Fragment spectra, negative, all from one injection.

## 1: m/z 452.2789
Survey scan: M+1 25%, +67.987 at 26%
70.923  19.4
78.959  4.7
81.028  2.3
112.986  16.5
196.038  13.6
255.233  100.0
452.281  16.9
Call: lysophosphatidylethanolamine; LPE 16:0; C21H44NO7P; [M-H]-. Branching and the place of the chain on the backbone are not determined. Retention 175 s. CE 37.
Assigned peaks: 78.959 O3P-; 196.038 C5H11NO5P-; 255.233 C16H31O2-; 452.281 precursor

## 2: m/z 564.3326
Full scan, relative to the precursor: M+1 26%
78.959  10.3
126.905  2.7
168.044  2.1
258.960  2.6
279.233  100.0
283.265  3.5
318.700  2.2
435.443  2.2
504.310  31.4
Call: lysophosphatidylcholine; LPC 18:2; C26H50NO7P; [M+HCOO]-. Retention 93 s. CE 37.
Assigned peaks: 78.959 O3P-; 279.233 C18H31O2-; 504.310 C25H47NO7P- (loss of C2H4O2)

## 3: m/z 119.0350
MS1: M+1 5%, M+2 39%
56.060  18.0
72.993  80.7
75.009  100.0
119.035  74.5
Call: C4H7O4-; most likely C4H8O4 as [M-H]-. No structure assigned. (p = 0.93). Retention 91 s. CE 37.
Assigned peaks: 72.993 C2HO3- (loss of C2H6O); 75.009 C2H3O3- (loss of C2H4O); 119.035 precursor
Candidates for C4H8O4 [M-H]-, with the chance of each: 4-Deoxythreonic acid, CC(O)C(O)C(=O)O: 36%; 2-hydroxy-3-methoxypropanoic acid, COCC(O)C(=O)O: 4%; other: 60%

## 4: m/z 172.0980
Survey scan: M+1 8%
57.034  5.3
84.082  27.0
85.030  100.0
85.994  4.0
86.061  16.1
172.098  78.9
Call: C8H14NO3-; most likely C8H15NO3 as [M-H]-. No structure assigned. (p = 0.99). Retention 4 s. CE 37.
Assigned peaks: 57.034 C3H5O-; 84.082 C5H10N- (loss of C3H4O3); 85.030 C4H5O2- (loss of C4H9NO); 86.061 C4H8NO- (loss of C4H6O2); 172.098 precursor
Candidates for C8H15NO3 [M-H]-, with the chance of each: CC(C)(C(=O)O)N1CCOCC1: 33%; other: 67%

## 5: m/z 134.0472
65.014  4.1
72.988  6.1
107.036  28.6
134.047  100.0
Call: C5H4N5-; most likely C5H5N5 as [M-H]-. No structure assigned. (p = 0.98). Retention 138 s. CE 37.
Assigned peaks: 65.014 C3HN2- (loss of C2H3N3); 107.036 C4H3N4- (loss of HCN); 134.047 precursor
Candidates for C5H5N5 [M-H]-, with the chance of each: Adenine, Nc1nc[nH]c2ncnc1-2: 48%; 1H-Pyrazolo[3,4-d]pyrimidin-4-amine, Nc1ncnc2[nH]ncc12: 9%; other: 43%

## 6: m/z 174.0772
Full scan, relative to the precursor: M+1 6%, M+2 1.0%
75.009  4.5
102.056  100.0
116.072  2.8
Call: C7H12NO4-; most likely C7H13NO4 as [M-H]-. No structure assigned. Likely class: Carboxylic acids and derivatives. (p = 0.98). Retention 29 s. CE 37.
Assigned peaks: 75.009 C2H3O3- (loss of C5H9NO); 102.056 C4H8NO2- (loss of C3H4O2)

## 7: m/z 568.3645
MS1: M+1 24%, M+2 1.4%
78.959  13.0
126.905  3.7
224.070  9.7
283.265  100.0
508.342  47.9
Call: LPC 18:0, C26H54NO7P, [M+HCOO]-; lysophosphatidylcholine by its class-specific fragments. The spectrum gives chain length, not branching or attachment site. Retention 93 s. CE 37.
Assigned peaks: 78.959 O3P-; 224.070 C7H15NO5P-; 283.265 C18H35O2-; 508.342 C25H51NO7P- (loss of C2H4O2)

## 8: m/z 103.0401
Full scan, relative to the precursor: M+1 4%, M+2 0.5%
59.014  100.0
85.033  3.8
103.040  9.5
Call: The ion is C4H7O3-. (p = 1.00). Retention 5 s. CE 37.
Assigned peaks: 59.014 C2H3O2- (loss of C2H4O); 103.040 precursor

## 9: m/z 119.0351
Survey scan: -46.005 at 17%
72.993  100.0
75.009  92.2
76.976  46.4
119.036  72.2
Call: The ion is C4H7O4-. (p = 1.00). Retention 67 s. CE 37.
Assigned peaks: 72.993 C2HO3- (loss of C2H6O); 75.009 C2H3O3- (loss of C2H4O); 119.036 precursor

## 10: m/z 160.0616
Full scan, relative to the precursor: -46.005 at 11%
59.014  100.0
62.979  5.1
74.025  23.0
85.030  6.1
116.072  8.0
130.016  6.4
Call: The ion is C6H10NO4-. (p = 1.00). Retention 36 s. CE 37.
Assigned peaks: 59.014 C2H3O2-; 74.025 C2H4NO2- (loss of C4H6O2); 85.030 C4H5O2- (loss of C2H5NO2); 116.072 C5H10NO2- (loss of CO2)

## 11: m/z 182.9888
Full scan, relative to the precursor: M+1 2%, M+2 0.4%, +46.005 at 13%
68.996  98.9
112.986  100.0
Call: The ion is C3HF6O2-. (p = 0.92). Retention 131 s. CE 37.
Assigned peaks: 68.996 CF3-; 112.986 C2F3O2- (loss of CHF3)

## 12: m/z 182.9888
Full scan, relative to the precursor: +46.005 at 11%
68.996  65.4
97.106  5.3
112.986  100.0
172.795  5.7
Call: The ion is C3HF6O2-. (p = 1.00). Retention 88 s. CE 37.
Assigned peaks: 68.996 CF3-; 112.986 C2F3O2- (loss of CHF3)

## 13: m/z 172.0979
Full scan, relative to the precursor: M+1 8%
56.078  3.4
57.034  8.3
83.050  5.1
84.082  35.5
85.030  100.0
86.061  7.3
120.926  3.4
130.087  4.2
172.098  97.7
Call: C8H14NO3-; most likely C8H15NO3 as [M-H]-. No structure assigned. (p = 0.99). Retention 30 s. CE 37.
Assigned peaks: 57.034 C3H5O-; 83.050 C5H7O- (loss of C3H7NO2); 84.082 C5H10N- (loss of C3H4O3); 85.030 C4H5O2- (loss of C4H9NO); 86.061 C4H8NO- (loss of C4H6O2); 130.087 C6H12NO2- (loss of C2H2O); 172.098 precursor
Candidates for C8H15NO3 [M-H]-, with the chance of each: CC(C)(C(=O)O)N1CCOCC1: 33%; other: 67%

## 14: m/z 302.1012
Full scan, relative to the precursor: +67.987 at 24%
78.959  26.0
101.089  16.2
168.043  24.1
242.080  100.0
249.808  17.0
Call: The ion is C9H21NO8P-. (p = 1.00). Retention 208 s. CE 37.
Assigned peaks: 78.959 O3P-; 168.043 C4H11NO4P-; 242.080 C7H17NO6P- (loss of C2H4O2)

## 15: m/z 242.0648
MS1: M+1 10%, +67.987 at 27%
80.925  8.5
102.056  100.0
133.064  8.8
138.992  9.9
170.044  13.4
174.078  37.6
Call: C8H13NNaO6-; most likely C7H13NO4 as [M-H+HCOONa]-. No structure assigned. Likely class: Carboxylic acids and derivatives. Another ion of the same compound would help confirm this. (p = 0.92). Retention 63 s. CE 37.
Assigned peaks: 102.056 C4H8NO2-; 133.064 C7H10NaO-; 170.044 C5H9NNaO4- (loss of C3H4O2); 174.078 C7H12NO4- (loss of CHNaO2)

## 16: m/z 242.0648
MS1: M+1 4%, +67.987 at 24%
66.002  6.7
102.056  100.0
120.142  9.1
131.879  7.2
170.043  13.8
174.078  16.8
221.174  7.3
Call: C8H13NNaO6-; most likely C7H13NO4 as [M-H+HCOONa]-. No structure assigned. Likely class: Carboxylic acids and derivatives. Another ion of the same compound would help confirm this. (p = 0.92). Retention 38 s. CE 37.
Assigned peaks: 102.056 C4H8NO2-; 170.043 C5H9NNaO4- (loss of C3H4O2); 174.078 C7H12NO4- (loss of CHNaO2)

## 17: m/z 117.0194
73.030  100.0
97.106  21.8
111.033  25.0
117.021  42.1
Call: C4H5O4-; most likely C4H6O4 as [M-H]-. No structure assigned. (p = 0.95). Retention 74 s. CE 37.
Assigned peaks: 73.030 C3H5O2- (loss of CO2); 117.021 precursor
Candidates for C4H6O4 [M-H]-, with the chance of each: Succinic acid, O=C(O)CCC(=O)O: 36%; CC(O)C(=O)C(=O)O: 5%; Methylmalonic acid, CC(C(=O)O)C(=O)O: 5%; other: 54%

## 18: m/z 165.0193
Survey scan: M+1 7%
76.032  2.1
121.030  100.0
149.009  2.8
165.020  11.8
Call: C8H5O4-; most likely C8H6O4 as [M-H]-. No structure assigned. (p = 0.86). Retention 84 s. CE 37.
Assigned peaks: 121.030 C7H5O2- (loss of CO2); 165.020 precursor

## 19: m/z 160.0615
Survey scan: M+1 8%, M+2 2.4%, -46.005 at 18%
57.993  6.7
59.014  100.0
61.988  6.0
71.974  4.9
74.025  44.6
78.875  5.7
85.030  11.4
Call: The ion is C6H10NO4-. (p = 1.00). Retention 10 s. CE 37.
Assigned peaks: 57.993 CNO2-; 59.014 C2H3O2-; 74.025 C2H4NO2- (loss of C4H6O2); 85.030 C4H5O2- (loss of C2H5NO2)

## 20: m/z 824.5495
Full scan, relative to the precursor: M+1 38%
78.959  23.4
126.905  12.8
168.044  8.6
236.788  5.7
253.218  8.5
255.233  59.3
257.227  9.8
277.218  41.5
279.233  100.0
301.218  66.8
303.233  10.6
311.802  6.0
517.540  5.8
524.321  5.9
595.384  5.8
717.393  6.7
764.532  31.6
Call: Lipid PC 36:5 (C44H78NO8P, [M+HCOO]-); chains and positions are not fixed. (p = 0.93). Retention 88 s. CE 37.
Assigned peaks: 78.959 O3P-; 168.044 C4H11NO4P-; 253.218 C16H29O2-; 255.233 C16H31O2-; 277.218 C18H29O2-; 279.233 C18H31O2-; 301.218 C20H29O2-; 303.233 C20H31O2-

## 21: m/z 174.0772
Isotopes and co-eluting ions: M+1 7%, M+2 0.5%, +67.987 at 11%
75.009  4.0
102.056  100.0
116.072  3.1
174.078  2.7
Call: C7H12NO4-; most likely C7H13NO4 as [M-H]-. No structure assigned. Likely class: Carboxylic acids and derivatives. (p = 0.98). Retention 4 s. CE 37.
Assigned peaks: 75.009 C2H3O3- (loss of C5H9NO); 102.056 C4H8NO2- (loss of C3H4O2); 174.078 precursor

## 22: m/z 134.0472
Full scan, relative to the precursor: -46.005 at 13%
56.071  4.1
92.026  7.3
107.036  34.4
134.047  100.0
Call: The ion is C5H4N5-. (p = 1.00). Retention 63 s. CE 37.
Assigned peaks: 92.026 C4H2N3- (loss of CH2N2); 107.036 C4H3N4- (loss of HCN); 134.047 precursor

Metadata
Organism: Mus musculus
MS platform: Thermo Q Exactive Plus Orbitrap
Study design: Primary hepatocytes from GLS2 knockout and wild-type mice were compared after a glutamine-free period and 60 min of glutamine resupply. The aim was to find metabolite features altered by GLS2 loss and to test a retention time prediction model for identifying them.
Time: 60 min after glutamine
Material: primary hepatocytes
Treatment: 5 mM glutamine resupply after glutamine-free medium
Genotype: wild type
Run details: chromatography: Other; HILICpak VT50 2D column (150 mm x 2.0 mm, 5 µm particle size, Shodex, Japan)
Title: GLS2KO vs WT mouse hepatocytes
